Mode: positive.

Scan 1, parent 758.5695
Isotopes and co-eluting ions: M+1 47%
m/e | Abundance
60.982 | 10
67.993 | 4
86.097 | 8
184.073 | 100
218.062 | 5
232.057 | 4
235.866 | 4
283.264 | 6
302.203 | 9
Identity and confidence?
Level 3: PC 34:2 | C42H80NO8P | [M+H]+. Retention 4.0 min.

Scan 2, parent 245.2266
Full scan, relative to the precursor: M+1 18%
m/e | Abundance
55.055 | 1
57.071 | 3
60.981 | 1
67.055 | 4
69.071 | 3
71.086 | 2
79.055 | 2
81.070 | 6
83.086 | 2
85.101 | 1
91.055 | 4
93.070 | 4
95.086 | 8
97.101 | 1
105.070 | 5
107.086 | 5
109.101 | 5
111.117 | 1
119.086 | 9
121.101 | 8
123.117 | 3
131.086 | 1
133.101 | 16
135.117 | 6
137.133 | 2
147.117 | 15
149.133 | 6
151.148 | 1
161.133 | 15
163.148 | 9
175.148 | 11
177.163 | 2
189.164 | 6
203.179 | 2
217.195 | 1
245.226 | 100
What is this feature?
Fragments: 175.148 C13H19+, 163.148 C12H19+, 161.133 C12H17+, 147.117 C11H15+, 133.101 C10H13+, 119.086 C9H11+. The ion is C18H29+. May be an in-source fragment. Confidence 1.00. Retention 4.0 min.

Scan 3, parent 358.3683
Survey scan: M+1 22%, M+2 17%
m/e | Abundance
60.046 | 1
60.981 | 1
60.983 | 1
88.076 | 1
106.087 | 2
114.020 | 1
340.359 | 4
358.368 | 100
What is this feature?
The ion is C22H48NO2+. Confidence 1.00. Retention 4.0 min.

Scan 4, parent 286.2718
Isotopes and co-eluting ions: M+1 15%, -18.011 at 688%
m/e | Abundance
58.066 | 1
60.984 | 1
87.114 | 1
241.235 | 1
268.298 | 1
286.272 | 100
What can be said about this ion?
Unknown. Retention 4.0 min.

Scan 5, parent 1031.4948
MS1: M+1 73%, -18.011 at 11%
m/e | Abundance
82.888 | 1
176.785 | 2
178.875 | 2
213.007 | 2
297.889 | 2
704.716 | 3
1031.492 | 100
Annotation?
No confident match or formula. Retention 4.1 min.

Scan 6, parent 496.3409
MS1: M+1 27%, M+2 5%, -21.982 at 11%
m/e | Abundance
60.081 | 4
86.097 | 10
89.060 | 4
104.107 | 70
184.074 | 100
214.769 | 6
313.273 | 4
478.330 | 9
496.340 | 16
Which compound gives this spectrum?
Fragment formulas: 184.074 C5H15NO4P+, 104.107 C5H14NO+. lysophosphatidylcholine; LPC 16:0; C24H50NO7P; [M+H]+. Retention 4.1 min.

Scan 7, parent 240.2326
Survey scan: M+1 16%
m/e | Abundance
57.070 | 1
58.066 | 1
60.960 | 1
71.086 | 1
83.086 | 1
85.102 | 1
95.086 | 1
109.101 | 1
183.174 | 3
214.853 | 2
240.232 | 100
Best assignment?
Fragments: 183.174 C12H23O+, 58.066 C3H8N+. The ion is C15H30NO+. Confidence 0.98. Retention 4.1 min.
Candidates, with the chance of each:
  Lauric isopropanolamide, CCCCCCCCCCCC(=O)NCC(C)O as [M+H-H2O]+ 7%
  N-cyclopropyldodecanamide, CCCCCCCCCCCC(=O)NC1CC1 as [M+H]+ 5%
  other 88%

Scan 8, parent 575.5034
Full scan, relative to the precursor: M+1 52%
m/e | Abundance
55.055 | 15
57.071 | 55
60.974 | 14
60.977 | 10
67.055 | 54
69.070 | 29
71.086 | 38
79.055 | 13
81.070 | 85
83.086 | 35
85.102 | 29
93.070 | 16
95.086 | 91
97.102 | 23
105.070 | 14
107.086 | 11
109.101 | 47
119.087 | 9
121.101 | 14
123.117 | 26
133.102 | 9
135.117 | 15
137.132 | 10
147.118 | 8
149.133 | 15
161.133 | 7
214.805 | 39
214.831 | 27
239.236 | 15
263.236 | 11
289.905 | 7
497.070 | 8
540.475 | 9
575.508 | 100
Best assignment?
Main product ions: 95.086 C7H11+, 81.070 C6H9+, 67.055 C5H7+, 57.071 C4H9+. The ion is C37H67O4+. Likely class: Glycerolipids. Confidence 1.00. Retention 4.1 min.

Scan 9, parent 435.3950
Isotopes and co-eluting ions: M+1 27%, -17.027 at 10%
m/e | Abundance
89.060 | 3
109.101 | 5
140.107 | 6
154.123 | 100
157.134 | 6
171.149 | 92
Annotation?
Main product ions: 171.149 C9H19N2O+, 157.134 C8H17N2O+, 154.123 C9H16NO+, 140.107 C8H14NO+. The ion is C27H51N2O2+. Confidence 1.00. Retention 4.1 min.

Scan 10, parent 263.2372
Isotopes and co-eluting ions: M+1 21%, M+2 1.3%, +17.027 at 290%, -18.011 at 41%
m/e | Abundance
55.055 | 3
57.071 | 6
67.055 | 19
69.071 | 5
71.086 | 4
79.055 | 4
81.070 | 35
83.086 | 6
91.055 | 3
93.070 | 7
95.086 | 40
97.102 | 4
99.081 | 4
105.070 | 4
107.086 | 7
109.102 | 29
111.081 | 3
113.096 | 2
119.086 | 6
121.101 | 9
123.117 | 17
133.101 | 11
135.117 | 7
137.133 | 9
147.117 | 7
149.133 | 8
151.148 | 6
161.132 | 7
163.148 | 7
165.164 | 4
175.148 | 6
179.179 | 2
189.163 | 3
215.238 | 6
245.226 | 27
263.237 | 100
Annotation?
The ion is C18H31O+. Likely class: Fatty Acyls. Confidence 1.00. Retention 4.2 min.

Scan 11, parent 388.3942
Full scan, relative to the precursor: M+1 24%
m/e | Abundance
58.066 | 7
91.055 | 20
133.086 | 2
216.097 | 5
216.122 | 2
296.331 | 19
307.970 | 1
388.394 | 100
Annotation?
Assigned ions: 91.055 C7H7+, 58.066 C3H8N+. [M]+ of C27H50N: N-Benzyldimethylstearyl ammonium, CCCCCCCCCCCCCCCCCC[N+](C)(C)Cc1ccccc1, or an isomer much like it. Likely class: Benzene and substituted derivatives. Confidence 0.95. Retention 4.2 min.
Candidates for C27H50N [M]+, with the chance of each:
  N-Benzyldimethylstearyl ammonium, CCCCCCCCCCCCCCCCCC[N+](C)(C)Cc1ccccc1 95%
  other 5%

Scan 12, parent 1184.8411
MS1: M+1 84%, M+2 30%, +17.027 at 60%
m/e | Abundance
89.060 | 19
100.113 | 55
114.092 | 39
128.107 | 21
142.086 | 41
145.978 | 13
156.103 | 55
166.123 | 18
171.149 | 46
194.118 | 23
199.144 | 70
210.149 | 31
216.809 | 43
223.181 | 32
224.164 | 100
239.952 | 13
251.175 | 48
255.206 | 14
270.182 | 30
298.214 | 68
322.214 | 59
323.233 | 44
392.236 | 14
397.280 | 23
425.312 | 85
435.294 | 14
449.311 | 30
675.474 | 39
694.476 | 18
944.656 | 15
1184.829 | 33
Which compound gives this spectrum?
Assigned ions: 322.214 C17H28N3O3+, 298.214 C15H28N3O3+, 199.144 C10H19N2O2+. The ion is C62H110N11O11+. Confidence 0.92. Retention 4.2 min.

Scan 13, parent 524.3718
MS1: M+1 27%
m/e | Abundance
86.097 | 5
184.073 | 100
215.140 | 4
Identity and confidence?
Fragment formulas: 184.073 C5H15NO4P+, 86.097 C5H12N+. lysophosphatidylcholine; LPC 18:0; C26H54NO7P; [M+H]+. The spectrum gives chain length, not branching or attachment site. Retention 4.2 min.

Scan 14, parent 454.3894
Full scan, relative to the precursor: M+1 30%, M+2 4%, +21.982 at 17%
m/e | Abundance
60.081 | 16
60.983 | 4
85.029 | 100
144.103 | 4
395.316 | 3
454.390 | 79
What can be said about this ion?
Fragments: 85.029 C4H5O2+, 60.081 C3H10N+. Lipid: CAR 20:1 (C27H51NO4, [M+H]+). Retention 4.2 min.

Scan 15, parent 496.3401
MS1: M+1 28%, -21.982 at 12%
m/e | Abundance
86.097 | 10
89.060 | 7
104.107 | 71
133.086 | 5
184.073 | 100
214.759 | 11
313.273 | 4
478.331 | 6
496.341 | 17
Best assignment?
Assigned ions: 184.073 C5H15NO4P+, 104.107 C5H14NO+, 86.097 C5H12N+. Lipid: LPC 16:0 (C24H50NO7P, [M+H]+). Retention 4.3 min.

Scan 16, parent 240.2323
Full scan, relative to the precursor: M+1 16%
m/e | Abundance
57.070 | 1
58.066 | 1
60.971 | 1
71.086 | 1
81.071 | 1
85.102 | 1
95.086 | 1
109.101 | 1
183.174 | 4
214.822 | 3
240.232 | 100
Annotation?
Fragment formulas: 183.174 C12H23O+, 109.101 C8H13+, 95.086 C7H11+, 71.086 C5H11+, 58.066 C3H8N+, 57.070 C4H9+. The ion is C15H30NO+. Confidence 0.99. Retention 4.3 min.
Candidates, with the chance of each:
  Lauric isopropanolamide, CCCCCCCCCCCC(=O)NCC(C)O as [M+H-H2O]+ 17%
  N-cyclopropyldodecanamide, CCCCCCCCCCCC(=O)NC1CC1 as [M+H]+ 9%
  other 74%

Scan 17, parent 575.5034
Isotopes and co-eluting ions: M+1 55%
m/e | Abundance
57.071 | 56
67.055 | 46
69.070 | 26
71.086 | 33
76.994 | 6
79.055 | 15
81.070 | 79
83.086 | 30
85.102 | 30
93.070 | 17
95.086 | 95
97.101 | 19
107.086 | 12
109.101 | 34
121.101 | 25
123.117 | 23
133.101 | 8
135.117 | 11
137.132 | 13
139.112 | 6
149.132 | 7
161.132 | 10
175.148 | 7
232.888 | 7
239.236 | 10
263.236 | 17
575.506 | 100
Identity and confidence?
Assigned ions: 95.086 C7H11+, 81.070 C6H9+, 57.071 C4H9+. The ion is C37H67O4+. Likely class: Glycerolipids. Confidence 1.00. Retention 4.3 min.

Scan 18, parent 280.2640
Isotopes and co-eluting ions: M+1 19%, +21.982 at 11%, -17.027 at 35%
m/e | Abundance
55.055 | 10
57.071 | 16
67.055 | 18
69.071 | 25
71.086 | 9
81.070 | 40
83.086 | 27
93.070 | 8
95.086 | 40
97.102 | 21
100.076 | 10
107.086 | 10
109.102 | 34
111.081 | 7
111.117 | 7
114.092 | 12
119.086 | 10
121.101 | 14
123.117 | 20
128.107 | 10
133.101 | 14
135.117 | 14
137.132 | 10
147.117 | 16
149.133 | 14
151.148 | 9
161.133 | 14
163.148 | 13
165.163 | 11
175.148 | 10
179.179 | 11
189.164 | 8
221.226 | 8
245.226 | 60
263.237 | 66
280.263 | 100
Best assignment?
Fragment formulas: 263.237 C18H31O+, 245.226 C18H29+, 109.102 C8H13+, 95.086 C7H11+, 83.086 C6H11+, 81.070 C6H9+. The ion is C18H34NO+. Likely class: Fatty Acyls. Confidence 1.00. Retention 4.3 min.

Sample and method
Organism: Mus musculus
MS platform: Thermo Q Exactive HF-X Orbitrap
Strain: C57BL/6J
Genotype: wild type
Method: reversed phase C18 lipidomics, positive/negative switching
Material: liver
Extract: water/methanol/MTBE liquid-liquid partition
Run details: experimental factor(s): p53 +/+
Data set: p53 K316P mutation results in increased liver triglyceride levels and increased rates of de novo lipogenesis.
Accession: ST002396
